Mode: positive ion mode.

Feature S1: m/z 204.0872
55.0549 [684](C4H7+) 57.0705 [109](C4H9+) 59.9907 [28](CH2NS+) 72.0813 [195](C4H10N+) 86.0968 [158](C5H12N+) 87.0264 [41](C4H7S+) 88.0218 [89](C3H6NS+) 89.0423 [662](C4H9S+) 114.0376 [32](C5H8NS+) 118.0684 [99](C5H12NS+) 128.1433 [358](C8H18N+) 130.0684 [154](C6H12NS+) 148.0246 [99](C5H10NS2+) 162.0403 [54](C6H12NS2+) 204.0872 [999](precursor)
Call: Composition C9H18NS2+; not identified further. (p = 0.94). Observed at 18.9 min.

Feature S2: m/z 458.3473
67.9105 [216] 81.0702 [55](C6H9+) 83.0858 [85](C6H11+) 97.0018 [69] 97.1013 [178](C7H13+) 107.0860 [62](C8H11+) 121.1009 [48](C9H13+) 125.0960 [286](C8H13O+) 171.1018 [119](C9H15O3+) 189.1118 [985](C9H17O4+) 197.1534 [47](C12H21O2+) 217.1942 [80](C16H25+) 235.2052 [101](C16H27O+) 253.2153 [115](C16H29O2+) 311.2934 [46](C20H39O2+) 369.2758 [80] 387.2892 [181](C25H39O3+) 405.2995 [718](C25H41O4+) 407.2017 [48] 423.3100 [999](C25H43O5+) 441.3211 [671](C25H45O6+)
Call: Ion C25H48NO6+, likely [M+NH4]+ of C25H44O6; structure open. (p = 0.98). Observed at 17.7 min.

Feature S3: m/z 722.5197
69.0703 [71](C5H9+) 81.0702 [146](C6H9+) 95.0856 [153](C7H11+) 97.1013 [134](C7H13+) 109.1013 [76](C8H13+) 111.1165 [81](C8H15+) 121.1013 [128](C9H13+) 123.1169 [79](C9H15+) 135.1167 [234](C10H15+) 147.0439 [714](C9H7O2+) 147.1165 [81](C11H15+) 217.1945 [228](C16H25+) 235.2054 [373](C16H27O+) 253.2155 [191](C16H29O2+) 271.2271 [104](C16H31O3+) 469.4030 [132](C32H53O2+) 487.4142 [221](C32H55O3+) 505.4245 [477](C32H57O4+) 523.4351 [999](C32H59O5+) 541.4449 [156](C32H61O6+) 669.4675 [108] 687.4797 [117]
Call: Ion C41H72NO9+, likely [M+NH4]+ of C41H68O9; structure open. (p = 0.97). Observed at 17.1 min.

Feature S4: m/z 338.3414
57.0705 [59](C4H9+) 69.0703 [66](C5H9+) 71.0861 [50](C5H11+) 81.0702 [52](C6H9+) 83.0859 [83](C6H11+) 85.1015 [38](C6H13+) 95.0858 [47](C7H11+) 97.1013 [101](C7H13+) 100.0758 [32](C5H10NO+) 109.1012 [40](C8H13+) 111.1167 [54](C8H15+) 114.0912 [48](C6H12NO+) 121.1012 [27](C9H13+) 128.1067 [28](C7H14NO+) 135.1165 [48](C10H15+) 139.1113 [23](C9H15O+) 142.1224 [30](C8H16NO+) 149.1322 [46](C11H17+) 163.1476 [23](C12H19+) 303.3036 [78](C22H39+) 321.3147 [145](C22H41O+) 338.3408 [999](precursor)
Call: FA 22:1 amide, C22H43NO, [M+H]+ (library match). Observed at 18.3 min.

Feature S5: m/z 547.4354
67.0547 [65](C5H7+) 81.0702 [136](C6H9+) 83.0858 [58](C6H11+) 93.0703 [57](C7H9+) 95.0857 [110](C7H11+) 107.0857 [67](C8H11+) 109.1011 [76](C8H13+) 121.1011 [80](C9H13+) 133.1009 [77](C10H13+) 135.1166 [132](C10H15+) 147.1163 [70](C11H15+) 149.1323 [80](C11H17+) 163.1476 [64](C12H19+) 233.1894 [58](C16H25O+) 243.2096 [60](C18H27+) 251.1998 [114](C16H27O2+) 259.2055 [182](C18H27O+) 261.2210 [296](C18H29O+) 269.2109 [114](C16H29O3+) 511.4132 [194](C34H55O3+) 529.4243 [999](C34H57O4+) 547.4384 [106](precursor)
Call: Composition C34H59O5+; not identified further. (p = 0.98). Observed at 18.3 min.

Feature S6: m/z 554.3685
109.1014 [83](C8H13+) 173.1167 [46](C9H17O3+) 263.2000 [58](C17H27O2+) 273.1845 [42](C18H25O2+) 291.1953 [115](C18H27O3+) 365.2313 [999](C21H33O5+) 537.3415 [708](C30H49O8+)
Call: Tentative composition C30H52NO8+. (p = 0.60). Observed at 17.4 min.

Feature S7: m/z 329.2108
187.1114 [999](C13H15O+) 227.1428 [64](C16H19O+) 269.1894 [236](C19H25O+) 329.2108 [906](precursor)
Call: Composition C21H29O3+; not identified further. (p = 1.00). Observed at 16.9 min.

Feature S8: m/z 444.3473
67.9469 [44] 69.0703 [34](C5H9+) 81.0704 [28](C6H9+) 83.0859 [25](C6H11+) 95.0857 [27](C7H11+) 97.1013 [25](C7H13+) 111.0442 [242](C6H7O2+) 121.0648 [243](C8H9O+) 121.1012 [24](C9H13+) 123.1169 [23](C9H15+) 138.0912 [131](C8H12NO+) 153.0907 [33](C9H13O2+) 163.1116 [23](C11H15O+) 167.1062 [55](C10H15O2+) 181.1218 [40](C11H17O2+) 195.1373 [50](C12H19O2+) 209.1537 [36](C13H21O2+) 223.1692 [37](C14H23O2+) 237.1850 [59](C15H25O2+) 251.2008 [45](C16H27O2+) 426.3375 [78](C28H44NO2+) 444.3472 [999](precursor)
Call: Tentative composition C28H46NO3+. (p = 0.70). Observed at 18.8 min.

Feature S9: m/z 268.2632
57.0705 [72](C4H9+) 69.0704 [113](C5H9+) 71.0860 [55](C5H11+) 81.0703 [82](C6H9+) 83.0859 [153](C6H11+) 95.0857 [90](C7H11+) 97.1014 [177](C7H13+) 100.0759 [73](C5H10NO+) 109.1014 [69](C8H13+) 111.0803 [52](C7H11O+) 111.1168 [89](C8H15+) 114.0913 [86](C6H12NO+) 121.1012 [65](C9H13+) 123.1168 [51](C9H15+) 125.0960 [42](C8H13O+) 128.1069 [51](C7H14NO+) 135.1166 [91](C10H15+) 142.1225 [45](C8H16NO+) 149.1323 [71] 233.2259 [221](C17H29+) 251.2363 [211](C17H31O+) 268.2628 [999](precursor)
Call: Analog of FA 18:1 amide; mass difference -14.0157, -CH2. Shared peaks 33, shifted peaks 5. So [M+H]+ of C17H33NO. Likely change: one CH2 fewer (demethylated form or lower homolog). Observed at 18.2 min.

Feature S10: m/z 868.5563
81.0701 [85](C6H9+) 83.0856 [60](C6H11+) 95.0857 [81](C7H11+) 97.1012 [53](C7H13+) 121.1010 [93](C9H13+) 135.1167 [81](C10H15+) 147.0438 [999](C9H7O2+) 217.1947 [141](C16H25+) 235.2050 [205](C16H27O+) 253.2160 [130](C16H29O2+) 469.4021 [66] 487.4141 [136](C32H55O3+) 505.4240 [283](C32H57O4+) 523.4348 [416](C32H59O5+) 651.4539 [90] 669.4697 [314] 687.4777 [178](C48H63O3+)
Call: Ion C50H78NO11+, likely [M+NH4]+ of C50H74O11; structure open. (p = 0.95). Observed at 18.3 min.

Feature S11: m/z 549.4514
67.0550 [137](C5H7+) 81.0702 [250](C6H9+) 83.0861 [142](C6H11+) 95.0856 [364](C7H11+) 97.0018 [112] 109.1012 [212](C8H13+) 121.1011 [117](C9H13+) 123.1168 [152](C9H15+) 135.1167 [145](C10H15+) 149.1319 [116](C11H17+) 161.1322 [103](C12H17+) 215.1792 [116](C16H23+) 236.0588 [96] 243.2100 [99](C18H27+) 251.1998 [378](C16H27O2+) 261.2214 [324](C18H29O+) 263.2362 [285](C18H31O+) 269.2106 [453](C16H29O3+) 279.2305 [128] 495.4159 [128] 513.4301 [964](C34H57O3+) 531.4395 [999](C34H59O4+)
Call: Tentative composition C34H61O5+. (p = 0.74). Observed at 18.8 min.

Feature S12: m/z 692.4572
57.0705 [196](C4H9+) 73.0289 [694](C3H5O2+) 87.0444 [59](C4H7O2+) 89.0601 [171](C4H9O2+) 121.0650 [77](C8H9O+) 133.0856 [91](C6H13O3+) 147.0795 [31](C10H11O+) 161.0813 [32](C7H13O4+) 165.0905 [83](C10H13O2+) 177.1127 [30](C8H17O4+) 205.1074 [46](C9H17O5+) 233.1896 [147](C16H25O+) 277.2157 [191](C18H29O2+) 692.4567 [999](precursor)
Call: Ion C35H66NO12+, likely [M+NH4]+ of C35H62O12; structure open. (p = 0.92). Observed at 16.6 min.
Possible structures for C35H62O12 [M+NH4]+ (probability): 0.15 CC(C)(C)CC(C)(C)c1ccc(OCCOCCOCCOCCOCCOCCOCCOCCOCCOCCOC=O)cc1 (in silico); 0.85 none of these

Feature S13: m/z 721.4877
79.0546 [46](C6H7+) 81.0701 [102](C6H9+) 83.0861 [81](C6H11+) 95.0855 [94](C7H11+) 97.1019 [101](C7H13+) 109.1014 [48](C8H13+) 111.1169 [55](C8H15+) 121.1011 [141](C9H13+) 135.1164 [135](C10H15+) 137.1324 [66](C10H17+) 163.0387 [999](C9H7O3+) 217.1951 [150](C16H25+) 235.2061 [238](C16H27O+) 253.2159 [133](C16H29O2+) 271.2264 [107](C16H31O3+) 312.9628 [46] 433.2578 [146](C25H37O6+) 469.4012 [50] 487.4123 [179] 505.4249 [421](C32H57O4+) 519.7936 [50] 523.4361 [328](C32H59O5+)
Call: Ion C41H69O10+, likely [M+H]+ of C41H68O10; structure open. (p = 0.92). Observed at 16.5 min.

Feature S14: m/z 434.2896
147.0436 [521](C9H7O2+) 165.0543 [999](C9H9O3+) 212.9368 [60] 217.1938 [110] 235.2038 [114] 253.2159 [384](C16H29O2+) 311.2926 [80] 352.1638 [55]
Call: Ion C25H40NO5+, likely [M+NH4]+ of C25H36O5; structure open. (p = 0.97). Observed at 17.5 min.

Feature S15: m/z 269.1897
171.0801 [102](C12H11O+) 213.1270 [331](C15H17O+) 226.1354 [18] 227.1426 [367](C16H19O+) 228.2318 [120] 269.1894 [999](precursor)
Call: Composition C19H25O+; not identified further. (p = 1.00). Observed at 16.9 min.

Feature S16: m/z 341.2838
81.0703 [138](C6H9+) 93.0700 [103](C7H9+) 95.0858 [142](C7H11+) 107.0858 [89](C8H11+) 109.1013 [109](C8H13+) 111.0806 [81](C7H11O+) 119.0854 [76](C9H11+) 121.1012 [119](C9H13+) 123.1166 [77](C9H15+) 135.1166 [102](C10H15+) 149.1325 [169](C11H17+) 159.1165 [106](C12H15+) 161.1324 [78](C12H17+) 163.1478 [105](C12H19+) 173.1321 [73](C13H17+) 187.1478 [116](C14H19+) 189.1633 [79](C14H21+) 191.1790 [164](C14H23+) 257.2259 [83](C19H29+) 283.2414 [182](C21H31+) 323.2724 [279](C24H35+) 341.2830 [999](precursor)
Call: Composition C24H37O+; not identified further. (p = 0.99). Observed at 17.7 min.

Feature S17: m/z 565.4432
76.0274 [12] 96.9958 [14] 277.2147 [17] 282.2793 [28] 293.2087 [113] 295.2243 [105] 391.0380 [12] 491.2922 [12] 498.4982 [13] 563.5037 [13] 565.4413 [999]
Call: No annotation. Observed at 18.9 min.

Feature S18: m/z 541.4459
69.0703 [93](C5H9+) 81.0703 [186](C6H9+) 83.0858 [122](C6H11+) 95.0859 [206](C7H11+) 97.1013 [184](C7H13+) 109.1013 [127](C8H13+) 111.1169 [75](C8H15+) 121.1012 [188](C9H13+) 123.1167 [87](C9H15+) 133.1009 [61](C10H13+) 135.1167 [209](C10H15+) 147.1170 [81](C11H15+) 161.1324 [88](C12H17+) 217.1946 [304](C16H25+) 235.2050 [428](C16H27O+) 253.2159 [383](C16H29O2+) 271.2261 [159](C16H31O3+) 469.4014 [78] 487.4136 [355](C32H55O3+) 505.4250 [999](C32H57O4+) 523.4351 [984](C32H59O5+) 541.4452 [107](precursor)
Call: Composition C32H61O6+; not identified further. (p = 0.94). Observed at 18.9 min.

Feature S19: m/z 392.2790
57.0704 [77](C4H9+) 67.9621 [99] 69.0704 [104](C5H9+) 81.0339 [95](C5H5O+) 82.0653 [207](C5H8N+) 83.0859 [92](C6H11+) 94.0288 [94](C5H4NO+) 95.0858 [84](C7H11+) 109.1011 [81](C8H13+) 110.0602 [468](C6H8NO+) 112.0395 [365](C5H6NO2+) 136.0393 [303](C7H6NO2+) 149.0231 [85](C8H5O3+) 154.0495 [129](C7H8NO3+) 245.2262 [90](C18H29+) 263.2367 [223](C18H31O+) 312.2670 [104] 330.2786 [311](C22H36NO+) 348.2889 [467](C22H38NO2+) 356.2587 [272](C23H34NO2+) 374.2687 [430](C23H36NO3+) 392.2791 [999](precursor)
Call: Composition C23H38NO4+; not identified further. (p = 0.96). Observed at 17.7 min.

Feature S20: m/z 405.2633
68.0612 [112] 68.0648 [47] 119.0487 [46](C8H7O+) 147.0439 [541](C9H7O2+) 165.0545 [999](C9H9O3+)
Call: Composition C24H37O5+; not identified further. (p = 0.92). Observed at 16.6 min.

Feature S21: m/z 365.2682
67.0546 [46](C5H7+) 69.0705 [57](C5H9+) 105.8723 [40] 135.1169 [188](C10H15+) 153.1268 [50](C10H17O+) 167.1423 [44](C11H19O+) 179.1427 [61](C12H19O+) 193.1220 [84](C12H17O2+) 205.1581 [60](C14H21O+) 217.1437 [177](C11H21O4+) 319.2627 [133](C21H35O2+) 347.2578 [999](C22H35O3+) 365.2693 [679](precursor)
Call: Ion C22H37O4+, likely [M+H]+ of C22H36O4; structure open. (p = 0.95). Observed at 18.4 min.
Possible structures for C22H36O4 [M+H]+ (probability): 0.19 CCCCCc1oc(C(=O)CCCCCCCCCC(=O)O)c(C)c1C (in silico); 0.81 none of these

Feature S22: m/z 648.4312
57.0705 [228](C4H9+) 73.0289 [728](C3H5O2+) 87.0443 [61](C4H7O2+) 89.0600 [189](C4H9O2+) 121.0648 [74](C8H9O+) 133.0856 [133](C6H13O3+) 147.0800 [56](C10H11O+) 165.0911 [87](C10H13O2+) 177.1122 [30](C8H17O4+) 205.1073 [39](C9H17O5+) 209.1169 [38](C12H17O3+) 233.1895 [116](C16H25O+) 277.2156 [172](C18H29O2+) 648.4302 [999](precursor)
Call: Ion C33H62NO11+, likely [M+NH4]+ of C33H58O11; structure open. (p = 0.93). Observed at 16.7 min.
Possible structures for C33H58O11 [M+NH4]+ (probability): 0.16 CC(C)(C)CC(C)(C)c1ccc(OCCOCCOCCOCCOCCOCCOCCOCCOCCOC=O)cc1 (in silico); 0.84 none of these

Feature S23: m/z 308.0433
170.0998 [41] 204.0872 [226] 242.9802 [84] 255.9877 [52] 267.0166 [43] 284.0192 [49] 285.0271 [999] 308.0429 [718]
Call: Unknown. Observed at 17.8 min.

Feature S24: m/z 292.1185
69.0704 [321](C5H9+) 83.0859 [117](C6H11+) 167.9933 [993](C7H6NS2+) 292.1180 [999](precursor)
Call: Ion C16H22NS2+, likely [M+H]+ of C16H21NS2; structure open. (p = 0.91). Observed at 17.3 min.

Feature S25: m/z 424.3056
68.0046 [184] 81.0335 [54](C5H5O+) 81.0701 [61](C6H9+) 83.0859 [56](C6H11+) 85.0729 [44] 89.0598 [133] 108.0446 [54](C6H6NO+) 120.0443 [143](C7H6NO+) 126.0547 [248](C6H8NO2+) 133.0857 [85] 138.0545 [116](C7H8NO2+) 146.0599 [999](C9H8NO+) 147.1755 [42] 150.0546 [112](C8H8NO2+) 166.0492 [239](C8H8NO3+) 206.0809 [68](C11H12NO3+) 344.2945 [172](C23H38NO+) 358.2726 [51] 370.2754 [57] 388.2845 [657](C24H38NO3+) 406.2960 [715](C24H40NO4+)
Call: Ion C24H42NO5+, likely [M+H]+ of C24H41NO5; structure open. (p = 0.84). Observed at 17.1 min.

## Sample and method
Sample origin: Solanum
Instrument: Q Exactive Plus
Preparation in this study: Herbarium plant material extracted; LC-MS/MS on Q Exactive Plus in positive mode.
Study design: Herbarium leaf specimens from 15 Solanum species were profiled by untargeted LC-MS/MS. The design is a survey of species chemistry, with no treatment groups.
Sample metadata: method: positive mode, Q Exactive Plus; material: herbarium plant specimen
Project: RFA Herbarium Solanum samples 2018
MassIVE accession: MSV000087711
